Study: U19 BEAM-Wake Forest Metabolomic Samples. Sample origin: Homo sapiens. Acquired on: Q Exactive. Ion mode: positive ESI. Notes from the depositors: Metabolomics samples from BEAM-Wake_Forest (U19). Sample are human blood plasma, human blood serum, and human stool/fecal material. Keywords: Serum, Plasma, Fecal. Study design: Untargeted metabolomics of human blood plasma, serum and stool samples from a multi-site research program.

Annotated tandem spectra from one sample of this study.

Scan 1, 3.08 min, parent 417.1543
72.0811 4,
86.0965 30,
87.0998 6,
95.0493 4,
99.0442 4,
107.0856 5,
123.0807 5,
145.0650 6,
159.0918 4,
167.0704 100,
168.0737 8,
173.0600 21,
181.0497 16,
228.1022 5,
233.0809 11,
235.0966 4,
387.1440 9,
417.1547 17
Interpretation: No annotation.

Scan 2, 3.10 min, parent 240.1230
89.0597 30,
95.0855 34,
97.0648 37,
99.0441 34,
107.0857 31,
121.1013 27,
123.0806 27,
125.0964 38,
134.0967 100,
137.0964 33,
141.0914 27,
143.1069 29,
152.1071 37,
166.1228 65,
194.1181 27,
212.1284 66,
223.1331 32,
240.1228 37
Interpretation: Likely formula C12H17NO4 ([M+H]+, ion C12H18NO4+). Estimated probability 0.72.
Peak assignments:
  89.0597: C4H9O2+
  95.0855: C7H11+
  97.0648: C6H9O+
  99.0441: C5H7O2+
  107.0857: C8H11+
  121.1013: C9H13+
  123.0806: C8H11O+
  125.0964: C8H13O+
  134.0967: C9H12N+
  137.0964: C9H13O+
  141.0914: C8H13O2+ loss of C4H5NO2
  143.1069: C8H15O2+ loss of C4H3NO2
  152.1071: C9H14NO+ loss of C3H4O3
  166.1228: C10H16NO+ loss of C2H2O3
  194.1181: C11H16NO2+ loss of CH2O2
  212.1284: C11H18NO3+ loss of CO
  240.1228: C12H18NO4+ precursor

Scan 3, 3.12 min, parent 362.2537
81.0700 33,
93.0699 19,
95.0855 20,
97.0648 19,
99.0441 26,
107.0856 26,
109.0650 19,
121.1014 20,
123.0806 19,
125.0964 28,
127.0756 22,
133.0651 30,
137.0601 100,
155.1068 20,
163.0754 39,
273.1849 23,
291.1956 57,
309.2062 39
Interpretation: The ion is C18H36NO6+. Estimated probability 0.98.
Peak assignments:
  81.0700: C6H9+
  93.0699: C7H9+
  95.0855: C7H11+
  97.0648: C6H9O+
  99.0441: C5H7O2+
  107.0856: C8H11+
  109.0650: C7H9O+
  121.1014: C9H13+
  123.0806: C8H11O+
  125.0964: C8H13O+
  127.0756: C7H11O2+
  133.0651: C9H9O+
  137.0601: C8H9O2+
  155.1068: C9H15O2+
  163.0754: C10H11O2+
  273.1849: C18H25O2+ loss of H11NO4
  291.1956: C18H27O3+ loss of H9NO3
  309.2062: C18H29O4+ loss of 2 H2O + NH3

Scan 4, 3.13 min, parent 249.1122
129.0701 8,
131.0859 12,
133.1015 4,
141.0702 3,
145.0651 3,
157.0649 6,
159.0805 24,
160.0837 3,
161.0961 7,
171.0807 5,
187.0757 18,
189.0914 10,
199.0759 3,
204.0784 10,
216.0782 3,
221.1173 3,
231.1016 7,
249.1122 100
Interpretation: The ion is C14H17O4+. Estimated probability 1.00.
Peak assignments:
  129.0701: C10H9+
  131.0859: C10H11+
  133.1015: C10H13+
  141.0702: C11H9+
  145.0651: C10H9O+
  157.0649: C11H9O+ loss of C3H8O3
  159.0805: C11H11O+ loss of C3H6O3
  161.0961: C11H13O+ loss of C3H4O3
  171.0807: C12H11O+ loss of C2H6O3
  187.0757: C12H11O2+ loss of C2H6O2
  189.0914: C12H13O2+ loss of C2H4O2
  199.0759: C13H11O2+ loss of CH6O2
  204.0784: C12H12O3+•
  216.0782: C13H12O3+•
  221.1173: C13H17O3+ loss of CO
  231.1016: C14H15O3+ loss of H2O
  249.1122: C14H17O4+ precursor

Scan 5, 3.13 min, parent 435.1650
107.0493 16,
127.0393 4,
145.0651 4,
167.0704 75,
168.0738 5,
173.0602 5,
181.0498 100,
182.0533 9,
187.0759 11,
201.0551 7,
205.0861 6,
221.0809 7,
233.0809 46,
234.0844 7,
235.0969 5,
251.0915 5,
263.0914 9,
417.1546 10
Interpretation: Likely formula C22H26O9 ([M+H]+, ion C22H27O9+). Class: Furanoid lignans. Estimated probability 0.98.
Peak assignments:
  107.0493: C7H7O+
  127.0393: C6H7O3+
  145.0651: C10H9O+
  167.0704: C9H11O3+
  173.0602: C11H9O2+
  181.0498: C9H9O4+
  187.0759: C12H11O2+
  201.0551: C12H9O3+
  205.0861: C12H13O3+
  221.0809: C12H13O4+
  233.0809: C13H13O4+
  235.0969: C13H15O4+
  251.0915: C13H15O5+
  263.0914: C14H15O5+
  417.1546: C22H25O8+ loss of H2O
Chance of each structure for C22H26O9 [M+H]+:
  Ciwujiatone, COc1cc(C(=O)C2COC(c3cc(OC)c(O)c(OC)c3)C2CO)cc(OC)c1O (0.45)
  COc1cc(C2OCC3C2COC3(O)c2cc(OC)c(O)c(OC)c2)cc(OC)c1O (in silico) (0.03)
  none of these (0.52)

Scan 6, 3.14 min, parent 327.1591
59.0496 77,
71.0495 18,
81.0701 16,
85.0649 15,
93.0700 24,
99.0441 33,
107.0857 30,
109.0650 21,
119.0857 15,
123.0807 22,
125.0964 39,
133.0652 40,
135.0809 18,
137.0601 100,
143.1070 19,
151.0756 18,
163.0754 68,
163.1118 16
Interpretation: The ion is C20H23O4+. Estimated probability 1.00.
Peak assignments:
  59.0496: C3H7O+
  71.0495: C4H7O+
  81.0701: C6H9+
  85.0649: C5H9O+
  93.0700: C7H9+
  99.0441: C5H7O2+
  107.0857: C8H11+
  109.0650: C7H9O+
  119.0857: C9H11+
  123.0807: C8H11O+
  125.0964: C8H13O+
  133.0652: C9H9O+
  135.0809: C9H11O+
  137.0601: C8H9O2+
  143.1070: C8H15O2+
  151.0756: C9H11O2+
  163.0754: C10H11O2+
  163.1118: C11H15O+

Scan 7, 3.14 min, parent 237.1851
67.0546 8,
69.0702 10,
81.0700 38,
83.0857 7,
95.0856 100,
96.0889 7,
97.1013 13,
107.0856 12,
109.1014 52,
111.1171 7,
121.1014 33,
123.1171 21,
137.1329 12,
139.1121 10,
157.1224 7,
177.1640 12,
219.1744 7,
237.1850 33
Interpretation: Likely formula C15H24O2 ([M+H]+, ion C15H25O2+). Estimated probability 0.87.
Peak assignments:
  67.0546: C5H7+
  69.0702: C5H9+
  81.0700: C6H9+
  83.0857: C6H11+
  95.0856: C7H11+
  97.1013: C7H13+
  107.0856: C8H11+
  109.1014: C8H13+
  111.1171: C8H15+
  121.1014: C9H13+
  123.1171: C9H15+
  137.1329: C10H17+
  139.1121: C9H15O+ loss of C6H10O
  157.1224: C9H17O2+ loss of C6H8
  177.1640: C13H21+ loss of C2H4O2
  219.1744: C15H23O+ loss of H2O
  237.1850: C15H25O2+ precursor

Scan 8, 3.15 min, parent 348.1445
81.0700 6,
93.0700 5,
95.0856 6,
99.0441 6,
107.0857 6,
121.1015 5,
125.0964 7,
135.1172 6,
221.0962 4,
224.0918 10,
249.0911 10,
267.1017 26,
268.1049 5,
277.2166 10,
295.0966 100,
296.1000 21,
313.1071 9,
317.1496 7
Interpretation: Likely formula C18H18O6 ([M+NH4]+, ion C18H22NO6+). Estimated probability 0.95.
Peak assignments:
  81.0700: C6H9+
  93.0700: C7H9+
  95.0856: C7H11+
  99.0441: C5H7O2+
  107.0857: C8H11+
  121.1015: C9H13+
  125.0964: C8H13O+
  135.1172: C10H15+
  221.0962: C16H13O+
  224.0918: C11H14NO4+
  249.0911: C17H13O2+ loss of CH9NO4
  267.1017: C17H15O3+ loss of CH7NO3
  295.0966: C18H15O4+ loss of 2 H2O + NH3
  313.1071: C18H17O5+ loss of H2O + NH3
Chance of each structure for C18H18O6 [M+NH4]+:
  O=C(O)CCc1ccc(O)c(-c2cc(CCC(=O)O)ccc2O)c1 (0.20)
  2,2-bis(3-hydroxyphenyl)hexanedioic acid, O=C(O)CCCC(C(=O)O)(c1cccc(O)c1)c1cccc(O)c1 (0.05)
  none of these (0.75)

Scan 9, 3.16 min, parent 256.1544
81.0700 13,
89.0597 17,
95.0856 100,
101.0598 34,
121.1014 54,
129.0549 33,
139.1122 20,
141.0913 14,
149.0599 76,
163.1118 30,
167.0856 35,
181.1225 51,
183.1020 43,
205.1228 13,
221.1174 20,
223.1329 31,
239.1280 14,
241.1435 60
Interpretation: The ion is C13H22NO4+. Class: Benzene and substituted derivatives. Estimated probability 0.98.
Peak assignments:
  81.0700: C6H9+
  89.0597: C4H9O2+
  95.0856: C7H11+
  101.0598: C5H9O2+
  121.1014: C9H13+
  129.0549: C6H9O3+
  139.1122: C9H15O+
  141.0913: C8H13O2+
  163.1118: C11H15O+ loss of C2H7NO3
  167.0856: C13H11+ loss of H11NO4
  181.1225: C11H17O2+ loss of C2H5NO2
  183.1020: C10H15O3+ loss of C3H7NO
  221.1174: C13H17O3+ loss of H2O + NH3
  239.1280: C13H19O4+ loss of NH3

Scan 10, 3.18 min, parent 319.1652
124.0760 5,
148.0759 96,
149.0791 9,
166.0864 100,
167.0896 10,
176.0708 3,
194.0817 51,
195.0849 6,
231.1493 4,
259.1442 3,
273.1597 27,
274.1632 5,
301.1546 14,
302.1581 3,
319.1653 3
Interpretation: Likely formula C17H22N2O4 ([M+H]+, ion C17H23N2O4+). Estimated probability 0.96.
Peak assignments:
  124.0760: C7H10NO+
  148.0759: C9H10NO+
  166.0864: C9H12NO2+
  194.0817: C10H12NO3+
  231.1493: C14H19N2O+ loss of C3H4O3
  273.1597: C16H21N2O2+ loss of CH2O2
  301.1546: C17H21N2O3+ loss of H2O
  319.1653: C17H23N2O4+ precursor

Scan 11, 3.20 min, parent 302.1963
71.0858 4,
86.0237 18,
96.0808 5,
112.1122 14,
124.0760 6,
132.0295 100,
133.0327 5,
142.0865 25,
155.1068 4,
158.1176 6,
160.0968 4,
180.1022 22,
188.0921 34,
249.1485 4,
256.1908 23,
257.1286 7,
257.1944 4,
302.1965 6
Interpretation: Likely formula C15H27NO5 ([M+H]+, ion C15H28NO5+). Class: Carboxylic acids and derivatives. Estimated probability 1.00.
Peak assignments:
  86.0237: C3H4NO2+
  96.0808: C6H10N+
  112.1122: C7H14N+
  124.0760: C7H10NO+
  132.0295: C4H6NO4+
  142.0865: C7H12NO2+
  155.1068: C9H15O2+
  158.1176: C8H16NO2+
  188.0921: C8H14NO4+
  249.1485: C15H21O3+ loss of 2 H2O + NH3
  256.1908: C14H26NO3+ loss of CH2O2
  302.1965: C15H28NO5+ precursor

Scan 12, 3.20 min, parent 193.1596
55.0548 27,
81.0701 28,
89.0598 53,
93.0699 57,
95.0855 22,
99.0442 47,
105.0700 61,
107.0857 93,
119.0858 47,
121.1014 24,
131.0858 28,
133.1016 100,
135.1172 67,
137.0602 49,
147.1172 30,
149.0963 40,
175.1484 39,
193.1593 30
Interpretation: The ion is C13H21O+. Estimated probability 1.00.
Peak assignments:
  55.0548: C4H7+
  81.0701: C6H9+
  93.0699: C7H9+
  95.0855: C7H11+ loss of C6H10O
  105.0700: C8H9+ loss of C5H12O
  107.0857: C8H11+ loss of C5H10O
  119.0858: C9H11+ loss of C4H10O
  121.1014: C9H13+ loss of C4H8O
  131.0858: C10H11+ loss of C3H10O
  133.1016: C10H13+ loss of C3H8O
  135.1172: C10H15+ loss of C3H6O
  147.1172: C11H15+ loss of C2H6O
  149.0963: C10H13O+ loss of C3H8
  175.1484: C13H19+ loss of H2O
  193.1593: C13H21O+ precursor
